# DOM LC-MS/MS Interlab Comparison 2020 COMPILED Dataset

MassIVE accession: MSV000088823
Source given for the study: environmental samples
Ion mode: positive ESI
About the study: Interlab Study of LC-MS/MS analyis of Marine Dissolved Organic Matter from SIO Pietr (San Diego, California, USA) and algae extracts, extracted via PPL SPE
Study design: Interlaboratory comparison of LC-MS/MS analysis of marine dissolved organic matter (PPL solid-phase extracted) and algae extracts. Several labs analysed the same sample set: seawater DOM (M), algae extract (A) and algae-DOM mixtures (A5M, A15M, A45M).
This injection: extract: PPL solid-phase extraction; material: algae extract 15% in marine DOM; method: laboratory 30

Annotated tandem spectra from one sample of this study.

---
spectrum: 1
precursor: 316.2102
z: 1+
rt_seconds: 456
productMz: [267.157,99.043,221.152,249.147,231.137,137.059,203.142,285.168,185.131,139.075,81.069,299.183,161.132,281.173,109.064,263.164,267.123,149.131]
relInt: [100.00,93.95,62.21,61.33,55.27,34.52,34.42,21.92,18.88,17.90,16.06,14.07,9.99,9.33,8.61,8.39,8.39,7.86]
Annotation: Ion formula C16H30NO5+; adduct and structure open.
Fragment ions: m/z 299.183 C16H27O5+ (NH3 lost) | m/z 285.168 C15H25O5+ (CH5N lost) | m/z 281.173 C16H25O4+ (H2O + NH3 lost) | m/z 267.157 C15H23O4+ (CH7NO lost) | m/z 263.164 C16H23O3+ (2 H2O + NH3 lost) | m/z 249.147 C15H21O3+ (CH9NO2 lost) | m/z 231.137 C15H19O2+ (CH11NO3 lost) | m/z 221.152 C14H21O2+ (C2H9NO3 lost) | m/z 203.142 C14H19O+ | m/z 185.131 C14H17+ | m/z 161.132 C12H17+ | m/z 149.131 C11H17+ | m/z 139.075 C8H11O2+ | m/z 137.059 C8H9O2+ | m/z 109.064 C7H9O+ | m/z 99.043 C5H7O2+ | m/z 81.069 C6H9+

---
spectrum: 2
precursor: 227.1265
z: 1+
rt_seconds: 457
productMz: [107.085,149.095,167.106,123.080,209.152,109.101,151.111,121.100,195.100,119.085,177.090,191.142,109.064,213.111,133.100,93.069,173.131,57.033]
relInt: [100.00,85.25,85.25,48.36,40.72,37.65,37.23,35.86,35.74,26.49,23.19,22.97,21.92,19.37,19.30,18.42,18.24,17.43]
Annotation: Ion formula C12H19O4+; adduct and structure open.
Fragment ions: m/z 213.111 C11H17O4+ (CH2 lost) | m/z 195.100 C11H15O3+ (CH4O lost) | m/z 177.090 C11H13O2+ (CH6O2 lost) | m/z 167.106 C10H15O2+ (C2H4O2 lost) | m/z 151.111 C10H15O+ (C2H4O3 lost) | m/z 149.095 C10H13O+ (C2H6O3 lost) | m/z 133.100 C10H13+ (C2H6O4 lost) | m/z 123.080 C8H11O+ | m/z 121.100 C9H13+ | m/z 119.085 C9H11+ | m/z 109.101 C8H13+ | m/z 109.064 C7H9O+ | m/z 107.085 C8H11+ | m/z 93.069 C7H9+ | m/z 57.033 C3H5O+

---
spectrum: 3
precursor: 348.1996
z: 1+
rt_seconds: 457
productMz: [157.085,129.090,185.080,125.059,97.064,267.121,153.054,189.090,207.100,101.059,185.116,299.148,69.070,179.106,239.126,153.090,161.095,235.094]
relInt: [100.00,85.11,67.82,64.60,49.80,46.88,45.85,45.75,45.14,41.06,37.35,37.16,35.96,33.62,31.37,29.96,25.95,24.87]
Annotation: Likely formula C16H26O7 ([M+NH4]+, ion C16H30NO7+).
Fragment ions: m/z 299.148 C15H23O6+ (CH7NO lost) | m/z 267.121 C14H19O5+ (C2H11NO2 lost) | m/z 239.126 C13H19O4+ | m/z 235.094 C13H15O4+ | m/z 189.090 C12H13O2+ | m/z 185.116 C10H17O3+ | m/z 185.080 C9H13O4+ | m/z 179.106 C11H15O2+ | m/z 161.095 C11H13O+ | m/z 157.085 C8H13O3+ | m/z 153.090 C9H13O2+ | m/z 153.054 C8H9O3+ | m/z 129.090 C7H13O2+ | m/z 125.059 C7H9O2+ | m/z 101.059 C5H9O2+ | m/z 97.064 C6H9O+ | m/z 69.070 C5H9+

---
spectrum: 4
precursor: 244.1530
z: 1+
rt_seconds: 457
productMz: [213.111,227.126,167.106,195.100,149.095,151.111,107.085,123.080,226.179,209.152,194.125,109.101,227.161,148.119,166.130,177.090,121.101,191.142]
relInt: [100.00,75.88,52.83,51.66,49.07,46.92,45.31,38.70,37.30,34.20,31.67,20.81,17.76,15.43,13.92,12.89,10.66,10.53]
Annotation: Likely formula C12H18O4 ([M+NH4]+, ion C12H22NO4+).
Fragment ions: m/z 227.126 C12H19O4+ (NH3 lost) | m/z 213.111 C11H17O4+ (CH5N lost) | m/z 195.100 C11H15O3+ (CH7NO lost) | m/z 177.090 C11H13O2+ (CH9NO2 lost) | m/z 167.106 C10H15O2+ (C2H7NO2 lost) | m/z 151.111 C10H15O+ (C2H7NO3 lost) | m/z 149.095 C10H13O+ (C2H9NO3 lost) | m/z 123.080 C8H11O+ | m/z 121.101 C9H13+ | m/z 109.101 C8H13+ | m/z 107.085 C8H11+

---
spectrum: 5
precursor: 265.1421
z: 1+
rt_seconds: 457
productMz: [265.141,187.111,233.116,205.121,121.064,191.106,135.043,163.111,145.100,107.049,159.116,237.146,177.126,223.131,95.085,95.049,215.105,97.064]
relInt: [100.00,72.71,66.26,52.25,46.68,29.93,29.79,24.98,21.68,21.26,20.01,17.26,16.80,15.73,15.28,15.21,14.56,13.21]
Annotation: Ion formula C15H21O4+; adduct and structure open.
Fragment ions: m/z 265.141 C15H21O4+ (precursor) | m/z 237.146 C14H21O3+ (CO lost) | m/z 233.116 C14H17O3+ (CH4O lost) | m/z 223.131 C13H19O3+ (C2H2O lost) | m/z 215.105 C14H15O2+ (CH6O2 lost) | m/z 205.121 C13H17O2+ (C2H4O2 lost) | m/z 191.106 C12H15O2+ (C3H6O2 lost) | m/z 187.111 C13H15O+ (C2H6O3 lost) | m/z 177.126 C12H17O+ (C3H4O3 lost) | m/z 163.111 C11H15O+ | m/z 159.116 C12H15+ | m/z 145.100 C11H13+ | m/z 135.043 C8H7O2+ | m/z 121.064 C8H9O+ | m/z 107.049 C7H7O+ | m/z 97.064 C6H9O+ | m/z 95.085 C7H11+ | m/z 95.049 C6H7O+
